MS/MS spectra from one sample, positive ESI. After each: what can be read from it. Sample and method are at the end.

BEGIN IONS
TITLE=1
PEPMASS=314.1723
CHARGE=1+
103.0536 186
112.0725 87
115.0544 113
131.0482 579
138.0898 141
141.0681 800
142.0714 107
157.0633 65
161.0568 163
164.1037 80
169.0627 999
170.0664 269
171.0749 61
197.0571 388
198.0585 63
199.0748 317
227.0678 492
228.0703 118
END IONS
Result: Composition C19H24NO3+; not identified further. Class: Benzodioxoles. Estimated probability 1.00. Elutes at 506 s.
Peak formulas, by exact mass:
  103.0536 = C8H7+
  115.0544 = C9H7+
  131.0482 = C9H7O+
  138.0898 = C8H12NO+
  141.0681 = C11H9+
  157.0633 = C11H9O+
  169.0627 = C12H9O+
  197.0571 = C13H9O2+
  199.0748 = C13H11O2+
  227.0678 = C14H11O3+ loss of C5H13N

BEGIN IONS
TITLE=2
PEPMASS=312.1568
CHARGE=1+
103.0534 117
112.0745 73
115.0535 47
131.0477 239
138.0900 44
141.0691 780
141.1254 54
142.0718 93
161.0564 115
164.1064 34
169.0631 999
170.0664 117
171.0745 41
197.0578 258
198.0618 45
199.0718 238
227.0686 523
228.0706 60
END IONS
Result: Composition C19H22NO3+; not identified further. Class: Benzodioxoles. Estimated probability 1.00. Elutes at 508 s.
Peak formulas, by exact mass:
  103.0534 = C8H7+
  112.0745 = C6H10NO+
  115.0535 = C9H7+
  131.0477 = C9H7O+
  138.0900 = C8H12NO+
  141.0691 = C11H9+
  141.1254 = C9H17O+
  169.0631 = C12H9O+
  197.0578 = C13H9O2+
  227.0686 = C14H11O3+ loss of C5H11N

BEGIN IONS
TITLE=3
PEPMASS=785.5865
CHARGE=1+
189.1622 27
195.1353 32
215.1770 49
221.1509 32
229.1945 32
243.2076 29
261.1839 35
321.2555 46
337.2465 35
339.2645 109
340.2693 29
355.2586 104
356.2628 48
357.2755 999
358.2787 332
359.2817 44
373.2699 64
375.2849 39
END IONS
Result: Composition C48H81O8+; not identified further. Estimated probability 1.00. Elutes at 511 s.
Ranked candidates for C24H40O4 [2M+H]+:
  Deoxycholic acid, CC(CCC(=O)O)C1CCC2C3CCC4CC(O)CCC4(C)C3CC(O)C12C: 0.30
  ChenoDeoxyCholic acid, CC(CCC(=O)O)C1CCC2C3C(O)CC4CC(O)CCC4(C)C3CCC12C: 0.13
  Hyodeoxycholic acid, CC(CCC(=O)O)C1CCC2C3CC(O)C4CC(O)CCC4(C)C3CCC12C: 0.05
  CC(CCC(=O)O)C1CCC2C3CCC4CC(O)CCC4(C)C3C(O)CC12C: 0.04
  1beta,3alpha-Dihydroxy-5beta-cholan-24-oic Acid, CC(CCC(=O)O)C1CCC2C3CCC4CC(O)CC(O)C4(C)C3CCC12C: 0.03
  other: 0.45
Peak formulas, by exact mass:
  215.1770 = C16H23+
  321.2555 = C24H33+
  339.2645 = C24H35O+
  355.2586 = C24H35O2+
  357.2755 = C24H37O2+
  373.2699 = C24H37O3+

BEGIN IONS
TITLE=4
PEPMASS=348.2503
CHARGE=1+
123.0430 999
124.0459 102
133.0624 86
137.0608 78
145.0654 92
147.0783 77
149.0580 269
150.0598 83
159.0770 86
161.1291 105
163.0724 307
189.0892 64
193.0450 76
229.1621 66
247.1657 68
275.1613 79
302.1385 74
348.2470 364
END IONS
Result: Composition C21H34NO3+; not identified further. Estimated probability 0.95. Elutes at 512 s.
Peak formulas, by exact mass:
  123.0430 = C7H7O2+
  147.0783 = C10H11O+
  149.0580 = C9H9O2+
  189.0892 = C12H13O2+
  275.1613 = C17H23O3+ loss of C4H11N
  348.2470 = precursor

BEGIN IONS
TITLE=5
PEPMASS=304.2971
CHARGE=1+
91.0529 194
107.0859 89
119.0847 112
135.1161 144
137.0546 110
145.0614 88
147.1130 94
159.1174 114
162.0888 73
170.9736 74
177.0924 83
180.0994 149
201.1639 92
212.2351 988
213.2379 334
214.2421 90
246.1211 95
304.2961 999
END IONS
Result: Composition C21H38N+; not identified further. Estimated probability 0.99. Elutes at 522 s.
Peak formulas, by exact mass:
  91.0529 = C7H7+
  107.0859 = C8H11+
  119.0847 = C9H11+
  135.1161 = C10H15+
  212.2351 = C14H30N+ loss of C7H8
  304.2961 = precursor

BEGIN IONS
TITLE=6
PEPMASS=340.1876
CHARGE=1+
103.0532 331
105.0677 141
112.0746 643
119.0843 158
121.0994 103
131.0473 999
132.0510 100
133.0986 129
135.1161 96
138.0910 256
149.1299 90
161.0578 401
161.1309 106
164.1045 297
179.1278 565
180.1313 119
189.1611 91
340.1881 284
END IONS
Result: Composition C21H26NO3+; not identified further. Class: Benzodioxoles. Estimated probability 0.98. Elutes at 558 s.
Peak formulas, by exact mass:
  103.0532 = C8H7+
  112.0746 = C6H10NO+
  119.0843 = C9H11+
  121.0994 = C9H13+
  131.0473 = C9H7O+
  135.1161 = C10H15+
  138.0910 = C8H12NO+
  161.0578 = C10H9O2+
  161.1309 = C12H17+
  189.1611 = C14H21+
  340.1881 = precursor

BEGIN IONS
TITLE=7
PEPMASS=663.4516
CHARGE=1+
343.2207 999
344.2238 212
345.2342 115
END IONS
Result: Composition C40H64NaO6+; not identified further. Another ion of the same compound would help confirm this. Estimated probability 0.91. Elutes at 562 s.
Peak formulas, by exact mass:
  343.2207 = C20H32NaO3+

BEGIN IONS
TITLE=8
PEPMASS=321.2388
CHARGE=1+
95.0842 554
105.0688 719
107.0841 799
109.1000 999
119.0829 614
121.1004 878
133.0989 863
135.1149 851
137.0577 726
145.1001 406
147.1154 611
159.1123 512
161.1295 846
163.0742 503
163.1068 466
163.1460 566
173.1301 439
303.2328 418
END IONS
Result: Composition C20H33O3+; not identified further. Estimated probability 0.98. Elutes at 563 s.
Peak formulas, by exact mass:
  95.0842 = C7H11+
  105.0688 = C8H9+
  107.0841 = C8H11+
  109.1000 = C8H13+
  121.1004 = C9H13+
  135.1149 = C10H15+
  137.0577 = C8H9O2+
  145.1001 = C11H13+
  147.1154 = C11H15+
  163.0742 = C10H11O2+
  163.1460 = C12H19+
  173.1301 = C13H17+

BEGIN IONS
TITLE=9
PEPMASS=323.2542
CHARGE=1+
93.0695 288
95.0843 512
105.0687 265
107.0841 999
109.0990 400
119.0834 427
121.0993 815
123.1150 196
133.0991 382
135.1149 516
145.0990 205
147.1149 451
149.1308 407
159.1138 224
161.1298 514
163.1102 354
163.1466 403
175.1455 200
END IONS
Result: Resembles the [M+H]+ spectrum of FA 18:2;O (m/z 297.2424); the precursor differs by +C2H2. Ion C20H35O3+, neutral C20H34O3. The scaffold is a hypothesis. Elutes at 565 s.
Peak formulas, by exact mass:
  93.0695 = C7H9+
  95.0843 = C7H11+
  105.0687 = C8H9+
  107.0841 = C8H11+
  121.0993 = C9H13+
  123.1150 = C9H15+
  133.0991 = C10H13+
  135.1149 = C10H15+
  147.1149 = C11H15+
  149.1308 = C11H17+
  163.1466 = C12H19+

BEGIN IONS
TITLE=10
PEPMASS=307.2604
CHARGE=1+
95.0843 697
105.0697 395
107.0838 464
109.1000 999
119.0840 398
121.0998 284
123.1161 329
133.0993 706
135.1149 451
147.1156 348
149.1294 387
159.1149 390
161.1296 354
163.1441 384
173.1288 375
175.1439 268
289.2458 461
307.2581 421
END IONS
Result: Composition C20H35O2+; not identified further. Another ion of the same compound would help confirm this. Estimated probability 0.90. Elutes at 580 s.
Peak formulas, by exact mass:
  95.0843 = C7H11+
  105.0697 = C8H9+
  107.0838 = C8H11+
  109.1000 = C8H13+
  119.0840 = C9H11+
  121.0998 = C9H13+
  123.1161 = C9H15+
  133.0993 = C10H13+
  135.1149 = C10H15+
  147.1156 = C11H15+
  159.1149 = C12H15+
  307.2581 = precursor

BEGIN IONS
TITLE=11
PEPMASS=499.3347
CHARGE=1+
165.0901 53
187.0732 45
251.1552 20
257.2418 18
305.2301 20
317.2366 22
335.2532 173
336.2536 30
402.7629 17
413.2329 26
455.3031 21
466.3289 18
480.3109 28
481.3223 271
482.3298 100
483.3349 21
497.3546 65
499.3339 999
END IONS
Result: Ion C29H48NaO5+, likely [M+Na]+ of C29H48O5; structure open. Class: Prenol lipids. Estimated probability 0.92. Elutes at 619 s.
Ranked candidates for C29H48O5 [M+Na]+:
  CC1=C(C)C(=O)C(CCC(C)(O)CCCC(C)CCCC(C)CCCC(C)C(=O)O)=C(C)C1=O: 0.20
  Cc1c(C)c2c(c(C)c1O)CCC(C)(CCCC(C)CCCC(C)(O)CCCC(C)C(=O)O)O2 (in silico): 0.14
  other: 0.66
Peak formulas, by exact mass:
  165.0901 = C10H13O2+
  187.0732 = C12H11O2+
  305.2301 = C16H33O5+
  335.2532 = C19H36NaO3+
  481.3223 = C29H46NaO4+ loss of H2O
  482.3298 = C29H47NaO4+•
  499.3339 = precursor

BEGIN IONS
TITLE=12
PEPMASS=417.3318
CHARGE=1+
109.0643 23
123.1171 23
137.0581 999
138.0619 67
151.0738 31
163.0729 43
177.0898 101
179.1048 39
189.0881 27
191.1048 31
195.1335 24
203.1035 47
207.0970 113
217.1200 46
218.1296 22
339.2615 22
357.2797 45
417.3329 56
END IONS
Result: Composition C27H45O3+; not identified further. Estimated probability 0.99. Elutes at 624 s.
Peak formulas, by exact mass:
  137.0581 = C8H9O2+
  177.0898 = C11H13O2+
  217.1200 = C14H17O2+
  417.3329 = precursor

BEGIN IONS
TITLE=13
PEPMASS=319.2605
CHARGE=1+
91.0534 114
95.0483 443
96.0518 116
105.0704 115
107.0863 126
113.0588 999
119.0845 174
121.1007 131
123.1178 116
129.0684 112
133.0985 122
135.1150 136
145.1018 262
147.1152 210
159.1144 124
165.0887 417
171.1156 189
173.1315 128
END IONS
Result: Composition C21H35O2+; not identified further. Estimated probability 0.98. Elutes at 630 s.
Peak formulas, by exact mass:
  91.0534 = C7H7+
  95.0483 = C6H7O+
  113.0588 = C6H9O2+
  119.0845 = C9H11+
  121.1007 = C9H13+
  129.0684 = C10H9+
  135.1150 = C10H15+
  147.1152 = C11H15+
  165.0887 = C10H13O2+
  171.1156 = C13H15+
  173.1315 = C13H17+

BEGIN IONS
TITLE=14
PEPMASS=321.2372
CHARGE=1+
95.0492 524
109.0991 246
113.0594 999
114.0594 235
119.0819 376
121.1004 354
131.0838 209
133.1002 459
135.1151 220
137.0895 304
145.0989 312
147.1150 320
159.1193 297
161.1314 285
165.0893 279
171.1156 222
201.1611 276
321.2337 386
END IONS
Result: Ion C18H34NaO3+, likely [M+Na]+ of C18H34O3; structure open. Another ion of the same compound would help confirm this. Estimated probability 0.90. Elutes at 632 s.
Peak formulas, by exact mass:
  95.0492 = C6H7O+
  113.0594 = C6H9O2+
  121.1004 = C9H13+
  131.0838 = C10H11+
  133.1002 = C10H13+
  135.1151 = C10H15+
  147.1150 = C11H15+
  161.1314 = C12H17+

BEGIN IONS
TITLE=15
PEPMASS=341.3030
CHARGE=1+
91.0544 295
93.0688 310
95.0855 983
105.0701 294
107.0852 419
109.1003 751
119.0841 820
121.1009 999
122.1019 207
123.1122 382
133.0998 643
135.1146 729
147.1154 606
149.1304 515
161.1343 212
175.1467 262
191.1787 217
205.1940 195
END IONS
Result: Tentative composition C21H41O3+. Estimated probability 0.84. Elutes at 636 s.
Peak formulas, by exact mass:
  91.0544 = C7H7+
  93.0688 = C7H9+
  95.0855 = C7H11+
  105.0701 = C8H9+
  107.0852 = C8H11+
  109.1003 = C8H13+
  119.0841 = C9H11+
  121.1009 = C9H13+
  133.0998 = C10H13+
  147.1154 = C11H15+
  149.1304 = C11H17+
  175.1467 = C13H19+

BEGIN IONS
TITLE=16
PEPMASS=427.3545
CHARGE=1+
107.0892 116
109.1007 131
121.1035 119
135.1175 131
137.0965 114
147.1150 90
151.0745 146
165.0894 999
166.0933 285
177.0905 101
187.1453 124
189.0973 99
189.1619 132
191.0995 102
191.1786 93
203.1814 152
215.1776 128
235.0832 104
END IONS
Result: Composition C29H47O2+; not identified further. Estimated probability 0.91. Elutes at 651 s.
Peak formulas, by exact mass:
  109.1007 = C8H13+
  147.1150 = C11H15+
  151.0745 = C9H11O2+
  165.0894 = C10H13O2+
  177.0905 = C11H13O2+
  189.1619 = C14H21+
  191.1786 = C14H23+
  215.1776 = C16H23+

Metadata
Organism: Homo sapiens
MS platform: maXis
Study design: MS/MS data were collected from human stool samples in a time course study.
Material: stool
Method: maXis instrument, MS/MS
Title: Human Stool Study from Human Stool
